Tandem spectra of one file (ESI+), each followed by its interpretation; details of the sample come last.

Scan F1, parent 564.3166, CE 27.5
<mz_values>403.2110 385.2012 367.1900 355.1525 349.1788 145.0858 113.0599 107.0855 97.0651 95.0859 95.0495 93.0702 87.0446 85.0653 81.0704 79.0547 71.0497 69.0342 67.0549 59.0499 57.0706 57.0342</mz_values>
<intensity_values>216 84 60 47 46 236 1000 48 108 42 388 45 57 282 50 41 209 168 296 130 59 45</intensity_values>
<ann>"C23H31O6+" "C23H29O5+" "" "" "" "C7H13O3+" "C6H9O2+" "C8H11+" "C6H9O+" "C7H11+" "C6H7O+" "C7H9+" "C4H7O2+" "C5H9O+" "C6H9+" "C6H7+" "C4H7O+" "C4H5O+" "C5H7+" "C3H7O+" "C4H9+" "C3H5O+"</ann>
Call: Ion C30H46NO9+, likely [M+NH4]+ of C30H42O9; structure open. (p = 0.98).

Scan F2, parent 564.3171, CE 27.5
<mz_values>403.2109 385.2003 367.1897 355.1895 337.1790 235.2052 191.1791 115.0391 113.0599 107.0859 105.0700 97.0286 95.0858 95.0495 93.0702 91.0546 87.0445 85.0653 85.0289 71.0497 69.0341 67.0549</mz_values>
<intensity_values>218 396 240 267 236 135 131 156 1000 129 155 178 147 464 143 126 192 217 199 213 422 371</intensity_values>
<ann>"C23H31O6+" "C23H29O5+" "" "C22H27O4+" "" "C16H27O+" "C14H23+" "C5H7O3+" "C6H9O2+" "C8H11+" "C8H9+" "C5H5O2+" "C7H11+" "C6H7O+" "C7H9+" "C7H7+" "C4H7O2+" "C5H9O+" "C4H5O2+" "C4H7O+" "C4H5O+" "C5H7+"</ann>
Call: Ion C30H46NO9+, likely [M+NH4]+ of C30H42O9; structure open. (p = 0.98).

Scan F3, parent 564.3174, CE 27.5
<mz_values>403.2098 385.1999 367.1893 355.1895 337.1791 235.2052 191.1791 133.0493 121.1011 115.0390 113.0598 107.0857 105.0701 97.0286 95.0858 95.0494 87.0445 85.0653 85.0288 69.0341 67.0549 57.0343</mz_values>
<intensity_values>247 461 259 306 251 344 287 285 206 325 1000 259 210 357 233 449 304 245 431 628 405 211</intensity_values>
<ann>"" "C23H29O5+" "" "C22H27O4+" "" "C16H27O+" "C14H23+" "C5H9O4+" "C9H13+" "C5H7O3+" "C6H9O2+" "C8H11+" "C8H9+" "C5H5O2+" "C7H11+" "C6H7O+" "C4H7O2+" "C5H9O+" "C4H5O2+" "C4H5O+" "C5H7+" "C3H5O+"</ann>
Call: Ion C30H46NO9+, likely [M+NH4]+ of C30H42O9; structure open. (p = 0.97).

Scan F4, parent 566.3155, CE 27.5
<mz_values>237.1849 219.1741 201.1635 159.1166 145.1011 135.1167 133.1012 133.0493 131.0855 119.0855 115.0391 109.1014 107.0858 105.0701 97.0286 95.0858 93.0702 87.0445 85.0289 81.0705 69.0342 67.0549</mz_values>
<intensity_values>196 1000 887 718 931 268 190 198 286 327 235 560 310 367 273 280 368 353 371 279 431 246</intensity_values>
<ann>"C15H25O2+" "C15H23O+" "C15H21+" "C12H15+" "C11H13+" "C10H15+" "C10H13+" "C5H9O4+" "C10H11+" "C9H11+" "C5H7O3+" "C8H13+" "C8H11+" "C8H9+" "C5H5O2+" "C7H11+" "C7H9+" "C4H7O2+" "C4H5O2+" "C6H9+" "C4H5O+" "C5H7+"</ann>
Call: Ion C26H48NO12+, likely [M+NH4]+ of C26H44O12; structure open. (p = 0.99).

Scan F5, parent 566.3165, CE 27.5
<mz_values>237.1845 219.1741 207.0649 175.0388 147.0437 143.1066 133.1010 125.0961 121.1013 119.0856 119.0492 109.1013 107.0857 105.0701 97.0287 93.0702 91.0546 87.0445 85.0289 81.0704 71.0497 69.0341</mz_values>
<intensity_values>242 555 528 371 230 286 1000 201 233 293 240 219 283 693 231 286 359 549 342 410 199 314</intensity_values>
<ann>"C15H25O2+" "C15H23O+" "C11H11O4+" "C10H7O3+" "C9H7O2+" "C8H15O2+" "C10H13+" "C8H13O+" "C9H13+" "C9H11+" "C8H7O+" "C8H13+" "C8H11+" "C8H9+" "C5H5O2+" "C7H9+" "C7H7+" "C4H7O2+" "C4H5O2+" "C6H9+" "C4H7O+" "C4H5O+"</ann>
Call: Ion C26H48NO12+, likely [M+NH4]+ of C26H44O12; structure open. (p = 0.93).

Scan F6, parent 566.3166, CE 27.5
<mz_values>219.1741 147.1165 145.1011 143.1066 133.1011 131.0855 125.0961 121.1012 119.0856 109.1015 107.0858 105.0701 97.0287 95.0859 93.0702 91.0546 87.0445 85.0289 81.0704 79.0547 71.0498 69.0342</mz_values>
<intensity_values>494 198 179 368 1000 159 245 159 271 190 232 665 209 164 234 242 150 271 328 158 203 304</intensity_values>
<ann>"C15H23O+" "C11H15+" "C11H13+" "C8H15O2+" "C10H13+" "C10H11+" "C8H13O+" "C9H13+" "C9H11+" "C8H13+" "C8H11+" "C8H9+" "C5H5O2+" "C7H11+" "C7H9+" "C7H7+" "C4H7O2+" "C4H5O2+" "C6H9+" "C6H7+" "C4H7O+" "C4H5O+"</ann>
Call: Ion C26H48NO12+, likely [M+NH4]+ of C26H44O12; structure open. (p = 0.95).

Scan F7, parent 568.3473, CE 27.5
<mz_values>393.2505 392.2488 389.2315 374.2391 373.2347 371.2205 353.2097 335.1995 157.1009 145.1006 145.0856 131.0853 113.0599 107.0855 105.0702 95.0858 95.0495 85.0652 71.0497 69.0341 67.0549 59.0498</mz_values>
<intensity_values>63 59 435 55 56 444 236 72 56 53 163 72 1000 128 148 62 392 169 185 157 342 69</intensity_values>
<ann>"" "" "C23H33O5+" "" "" "" "" "" "C12H13+" "C11H13+" "C7H13O3+" "C10H11+" "C6H9O2+" "C8H11+" "C8H9+" "C7H11+" "C6H7O+" "C5H9O+" "C4H7O+" "C4H5O+" "C5H7+" "C3H7O+"</ann>
Call: Ion C30H50NO9+, likely [M+NH4]+ of C30H46O9; structure open. Class: Steroids and steroid derivatives. (p = 0.98).

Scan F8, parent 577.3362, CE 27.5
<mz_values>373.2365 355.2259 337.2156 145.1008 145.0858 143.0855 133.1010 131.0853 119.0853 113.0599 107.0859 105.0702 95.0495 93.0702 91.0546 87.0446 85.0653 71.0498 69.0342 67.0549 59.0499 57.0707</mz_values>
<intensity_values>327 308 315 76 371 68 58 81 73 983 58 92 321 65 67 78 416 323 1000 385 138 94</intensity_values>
<ann>"C23H33O4+" "C23H31O3+" "C23H29O2+" "" "C7H13O3+" "C11H11+" "C10H13+" "C10H11+" "C9H11+" "C6H9O2+" "C8H11+" "C8H9+" "C6H7O+" "C7H9+" "C7H7+" "C4H7O2+" "C5H9O+" "C4H7O+" "C4H5O+" "C5H7+" "C3H7O+" "C4H9+"</ann>
Call: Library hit: Oleandrin; C32H48O9; [M+H]+; COC1CC(OC2CCC3(C)C(CCC4C3CCC3(C)C(C5=CC(=O)OC5)C(OC(C)=O)CC43O)C2)OC(C)C1O. Belongs to Lipids and lipid-like molecules / Steroids and steroid derivatives.

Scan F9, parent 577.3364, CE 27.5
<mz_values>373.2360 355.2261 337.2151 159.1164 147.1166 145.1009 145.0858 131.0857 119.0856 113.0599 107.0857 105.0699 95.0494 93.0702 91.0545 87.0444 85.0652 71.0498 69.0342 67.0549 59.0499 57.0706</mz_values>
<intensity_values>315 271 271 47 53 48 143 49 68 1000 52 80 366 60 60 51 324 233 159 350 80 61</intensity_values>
<ann>"" "C23H31O3+" "" "C12H15+" "C11H15+" "" "C7H13O3+" "C10H11+" "C9H11+" "C6H9O2+" "C8H11+" "C8H9+" "C6H7O+" "C7H9+" "C7H7+" "C4H7O2+" "C5H9O+" "C4H7O+" "C4H5O+" "C5H7+" "C3H7O+" "C4H9+"</ann>
Call: [M+H]+, C32H48O9, COC1CC(OC2CCC3(C)C(CCC4C3CCC3(C)C(C5=CC(=O)OC5)C(OC(C)=O)CC43O)C2)OC(C)C1O, Oleandrin [level 2].

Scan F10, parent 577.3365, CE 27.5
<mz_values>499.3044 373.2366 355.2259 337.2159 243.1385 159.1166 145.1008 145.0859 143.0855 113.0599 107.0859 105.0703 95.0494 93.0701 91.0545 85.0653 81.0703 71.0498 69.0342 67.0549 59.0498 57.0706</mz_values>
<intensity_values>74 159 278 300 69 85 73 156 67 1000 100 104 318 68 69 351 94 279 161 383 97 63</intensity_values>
<ann>"C30H43O6+ (loss of C2H6O3)" "C23H33O4+" "C23H31O3+" "C23H29O2+" "C16H19O2+" "C12H15+" "C11H13+" "C7H13O3+" "C11H11+" "C6H9O2+" "C8H11+" "C8H9+" "C6H7O+" "C7H9+" "C7H7+" "C5H9O+" "C6H9+" "C4H7O+" "C4H5O+" "C5H7+" "C3H7O+" "C4H9+"</ann>
Call: [M+H]+ of C32H48O9: Oleandrin, COC1CC(OC2CCC3(C)C(CCC4C3CCC3(C)C(C5=CC(=O)OC5)C(OC(C)=O)CC43O)C2)OC(C)C1O, or an isomer much like it. Class: Steroids and steroid derivatives. (p = 0.99).
Possible structures for C32H48O9 [M+H]+ (probability): Oleandrin, COC1CC(OC2CCC3(C)C(CCC4C3CCC3(C)C(C5=CC(=O)OC5)C(OC(C)=O)CC43O)C2)OC(C)C1O, p=0.33; COC1CC(OC2CCC3(C)C(CCC4C3CCC3(C)C(C5=CC(=O)OC5)CC(OC(C)=O)C43O)C2)OC(C)C1O, p=0.04; COC1CC(OC2CCC3(C)C(CCC4C3CCC3(C)C(C5=CC(=O)OC5)C(CC(=O)O)CC43O)C2)OC(C)C1O, p=0.03; other, p=0.60

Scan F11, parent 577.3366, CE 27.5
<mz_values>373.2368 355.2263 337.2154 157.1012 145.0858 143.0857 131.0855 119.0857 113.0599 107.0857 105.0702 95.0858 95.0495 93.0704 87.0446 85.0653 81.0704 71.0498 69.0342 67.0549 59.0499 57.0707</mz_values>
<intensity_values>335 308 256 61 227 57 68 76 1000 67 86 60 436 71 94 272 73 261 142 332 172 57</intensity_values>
<ann>"C23H33O4+" "C23H31O3+" "C23H29O2+" "C12H13+" "C7H13O3+" "C11H11+" "C10H11+" "C9H11+" "C6H9O2+" "C8H11+" "C8H9+" "C7H11+" "C6H7O+" "C7H9+" "C4H7O2+" "C5H9O+" "C6H9+" "C4H7O+" "C4H5O+" "C5H7+" "C3H7O+" "C4H9+"</ann>
Call: C32H48O9, seen as [M+H]+. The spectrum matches Oleandrin, C1(OC2CCC3(C)C(CCC4C3CCC3(C)C(C5=CC(=O)OC5)C(OC(C)=O)CC43O)C2)CC(OC)C(O)C(C)O1 (MSI level 2). No standard was run, so an isomer is possible. Compound class: Lipids and lipid-like molecules > Steroids and steroid derivatives.

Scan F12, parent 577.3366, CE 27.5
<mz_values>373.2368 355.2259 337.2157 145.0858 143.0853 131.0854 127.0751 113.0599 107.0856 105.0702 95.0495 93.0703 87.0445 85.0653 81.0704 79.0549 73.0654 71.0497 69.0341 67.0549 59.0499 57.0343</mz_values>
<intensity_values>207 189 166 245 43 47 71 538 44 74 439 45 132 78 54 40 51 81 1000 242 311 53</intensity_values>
<ann>"C23H33O4+" "C23H31O3+" "C23H29O2+" "C7H13O3+" "C11H11+" "C10H11+" "C7H11O2+" "C6H9O2+" "C8H11+" "C8H9+" "C6H7O+" "C7H9+" "C4H7O2+" "C5H9O+" "C6H9+" "C6H7+" "C4H9O+" "C4H7O+" "C4H5O+" "C5H7+" "C3H7O+" "C3H5O+"</ann>
Call: [M+H]+ of Oleandrin (C32H48O9); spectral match. COC1CC(OC2CCC3(C)C(CCC4C3CCC3(C)C(C5=CC(=O)OC5)C(OC(C)=O)CC43O)C2)OC(C)C1O. Belongs to Lipids and lipid-like molecules / Steroids and steroid derivatives.

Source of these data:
Study organism: Crataegus pinnatifida
MS platform: Q Exactive
Data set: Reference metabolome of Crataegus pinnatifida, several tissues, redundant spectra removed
